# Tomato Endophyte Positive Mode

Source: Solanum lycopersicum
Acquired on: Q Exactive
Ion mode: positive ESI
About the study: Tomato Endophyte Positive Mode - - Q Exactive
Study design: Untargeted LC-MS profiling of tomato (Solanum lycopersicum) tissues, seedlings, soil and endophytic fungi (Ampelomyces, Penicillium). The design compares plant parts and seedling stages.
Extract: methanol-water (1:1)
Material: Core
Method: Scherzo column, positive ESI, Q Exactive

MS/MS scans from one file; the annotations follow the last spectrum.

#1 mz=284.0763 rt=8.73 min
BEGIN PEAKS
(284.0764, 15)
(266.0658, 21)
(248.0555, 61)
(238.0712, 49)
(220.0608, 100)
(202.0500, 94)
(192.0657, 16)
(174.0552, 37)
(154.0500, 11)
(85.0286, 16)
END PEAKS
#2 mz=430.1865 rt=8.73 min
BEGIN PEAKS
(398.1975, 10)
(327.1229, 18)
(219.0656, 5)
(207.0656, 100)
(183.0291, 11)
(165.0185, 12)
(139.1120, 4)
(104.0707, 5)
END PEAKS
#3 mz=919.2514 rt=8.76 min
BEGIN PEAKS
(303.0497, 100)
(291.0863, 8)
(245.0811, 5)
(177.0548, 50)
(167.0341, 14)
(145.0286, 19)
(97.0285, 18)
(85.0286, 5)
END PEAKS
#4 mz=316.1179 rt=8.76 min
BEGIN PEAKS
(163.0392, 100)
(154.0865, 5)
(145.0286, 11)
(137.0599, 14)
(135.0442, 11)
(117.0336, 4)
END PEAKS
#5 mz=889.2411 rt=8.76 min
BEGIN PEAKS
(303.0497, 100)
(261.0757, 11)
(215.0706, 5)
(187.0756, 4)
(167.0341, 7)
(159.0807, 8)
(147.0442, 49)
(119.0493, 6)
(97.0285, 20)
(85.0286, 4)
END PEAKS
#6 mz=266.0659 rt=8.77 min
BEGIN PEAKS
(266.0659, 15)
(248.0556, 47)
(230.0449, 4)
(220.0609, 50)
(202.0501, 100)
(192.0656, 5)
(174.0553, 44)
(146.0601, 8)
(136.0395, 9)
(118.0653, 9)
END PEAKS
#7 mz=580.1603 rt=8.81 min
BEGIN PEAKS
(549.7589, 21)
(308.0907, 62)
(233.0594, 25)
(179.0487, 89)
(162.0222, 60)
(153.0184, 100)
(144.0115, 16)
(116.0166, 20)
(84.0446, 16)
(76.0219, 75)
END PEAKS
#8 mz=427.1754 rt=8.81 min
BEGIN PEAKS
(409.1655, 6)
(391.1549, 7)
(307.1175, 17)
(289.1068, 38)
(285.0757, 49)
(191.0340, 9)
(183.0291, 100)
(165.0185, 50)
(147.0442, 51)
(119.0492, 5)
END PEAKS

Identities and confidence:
1 (284.0763): Ion C12H14NO7+, likely [M+H]+ of C12H13NO7; structure open. Class: Carboxylic acids and derivatives.
Ranked candidates for C12H13NO7 [M+H]+: 21% O=C(O)CCC(Nc1cc(C(=O)O)ccc1O)C(=O)O | 4% O=C(O)CCC(Nc1c(O)cccc1C(=O)O)C(=O)O | 75% something else
Peaks: 85.0286 = C4H5O2+ | 154.0500 = C7H8NO3+ | 174.0552 = C10H8NO2+ | 192.0657 = C10H10NO3+ loss of C2H4O4 | 202.0500 = C11H8NO3+ loss of CH6O4 | 220.0608 = C11H10NO4+ loss of CH2O2 + H2O | 238.0712 = C11H12NO5+ loss of CH2O2 | 248.0555 = C12H10NO5+ loss of 2 H2O | 266.0658 = C12H12NO6+ loss of H2O | 284.0764 = precursor
2 (430.1865): Tentative composition C23H28NO7+. Another ion of the same compound would help confirm this.
Peaks: 104.0707 = C4H10NO2+ | 139.1120 = C9H15O+ | 165.0185 = C8H5O4+ | 183.0291 = C8H7O5+ | 207.0656 = C11H11O4+ | 219.0656 = C12H11O4+ | 327.1229 = C19H19O5+
3 (919.2514): Composition C42H47O23+; not identified further. Class: Flavonoids.
Peaks: 85.0286 = C4H5O2+ | 97.0285 = C5H5O2+ | 145.0286 = C9H5O2+ | 167.0341 = C8H7O4+ | 177.0548 = C10H9O3+ | 245.0811 = C14H13O4+ | 291.0863 = C15H15O6+ | 303.0497 = C15H11O7+
4 (316.1179): Composition C17H18NO5+; not identified further.
Peaks: 117.0336 = C8H5O+ | 135.0442 = C8H7O2+ | 137.0599 = C8H9O2+ | 145.0286 = C9H5O2+ | 154.0865 = C8H12NO2+ | 163.0392 = C9H7O3+
5 (889.2411): Composition C41H45O22+; not identified further. Class: Flavonoids.
Peaks: 85.0286 = C4H5O2+ | 97.0285 = C5H5O2+ | 119.0493 = C8H7O+ | 147.0442 = C9H7O2+ | 159.0807 = C11H11O+ | 167.0341 = C8H7O4+ | 187.0756 = C12H11O2+ | 215.0706 = C13H11O3+ | 261.0757 = C14H13O5+ | 303.0497 = C15H11O7+
6 (266.0659): Composition C12H12NO6+; not identified further.
Peaks: 118.0653 = C8H8N+ | 136.0395 = C7H6NO2+ | 146.0601 = C9H8NO+ | 174.0553 = C10H8NO2+ loss of C2H4O4 | 192.0656 = C10H10NO3+ loss of C2H2O3 | 202.0501 = C11H8NO3+ loss of CH2O2 + H2O | 220.0609 = C11H10NO4+ loss of CH2O2 | 230.0449 = C12H8NO4+ loss of 2 H2O | 248.0556 = C12H10NO5+ loss of H2O | 266.0659 = precursor
7 (580.1603): Ion C25H30N3O11S+, likely [M+H]+ of C25H29N3O11S; structure open. Class: Carboxylic acids and derivatives.
Ranked candidates for C25H29N3O11S [M+H]+: 11% NC(CCC(=O)NC(CSC(CC(=O)c1c(O)cc(O)cc1O)c1ccc(O)cc1)C(=O)NCC(=O)O)C(=O)O (in silico) | 89% something else
Peaks: 76.0219 = C2H6NS+ | 84.0446 = C4H6NO+ | 116.0166 = C4H6NOS+ | 144.0115 = C5H6NO2S+ | 153.0184 = C7H5O4+ | 162.0222 = C5H8NO3S+
8 (427.1754): Composition C24H27O7+; not identified further. Class: Flavonoids.
Peaks: 119.0492 = C8H7O+ | 147.0442 = C9H7O2+ | 165.0185 = C8H5O4+ | 183.0291 = C8H7O5+ | 191.0340 = C10H7O4+ | 285.0757 = C16H13O5+ | 289.1068 = C16H17O5+ | 307.1175 = C16H19O6+ | 391.1549 = C24H23O5+ loss of 2 H2O | 409.1655 = C24H25O6+ loss of H2O
